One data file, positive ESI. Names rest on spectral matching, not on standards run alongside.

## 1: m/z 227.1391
68.0494 [13] "C4H6N+"; 72.0446 [5] "C3H6NO+"; 86.0599 [59] "C4H8NO+"; 86.0961 [10] "C5H12N+";
114.0917 [8] "C6H12NO+"; 172.1332 [24]; 182.1186 [5] "C10H16NO2+ (loss of CH3NO)"; 184.9701 [4];
199.1442 [14] "C10H19N2O2+ (loss of CO)"; 227.1391 [100] "C11H19N2O3+ precursor"
Assignment: Level 3: C11H18N2O3 | [M+H]+ | cyclo(L-Leu-L-4-Hyp) or isomer | CC(C)CC1NC(=O)C2CC(O)CN2C1=O. Class: Carboxylic acids and derivatives. Elutes at 6.5 min.

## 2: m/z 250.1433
77.0382 [6] "C6H5+"; 79.0536 [12] "C6H7+"; 91.0535 [14] "C7H7+"; 103.0538 [22] "C8H7+";
105.0696 [10] "C8H9+"; 107.0492 [5] "C7H7O+"; 117.0570 [6]; 118.0644 [7] "C8H8N+";
120.0803 [21] "C8H10N+"; 128.0612 [7]; 129.0694 [6] "C10H9+"; 130.0654 [5] "C9H8N+";
131.0711 [5] "C6H11O3+"; 146.0959 [76] "C10H12N+"; 147.0992 [7]; 192.1013 [100] "C11H14NO2+ (loss of C3H6O)";
193.1044 [18]
Assignment: Ion formula C14H20NO3+; adduct and structure open. Class: Carboxylic acids and derivatives. Elutes at 6.7 min.

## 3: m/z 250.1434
77.0384 [4]; 79.0539 [8] "C6H7+"; 91.0545 [10] "C7H7+"; 103.0541 [15] "C8H7+";
105.0695 [6] "C8H9+"; 117.0566 [4]; 118.0646 [5] "C8H8N+"; 120.0805 [18] "C8H10N+";
121.0834 [3]; 128.0617 [5]; 129.0695 [6] "C10H9+"; 130.0644 [2];
131.0724 [4]; 146.0963 [65] "C10H12N+"; 147.0994 [9]; 164.1071 [3];
192.1017 [100] "C11H14NO2+ (loss of C3H6O)"; 193.1055 [14]
Assignment: Ion formula C14H20NO3+; adduct and structure open. Elutes at 6.7 min.

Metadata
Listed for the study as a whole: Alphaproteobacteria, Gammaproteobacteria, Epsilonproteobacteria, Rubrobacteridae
Instrument: maXis
Method: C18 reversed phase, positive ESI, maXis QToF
Material: bacterial cells
Extract: acetone extract of biomass
Project: A metabolomics toolbox to assess and compare the metabolic potential of unexplored recalcitrant bacteria
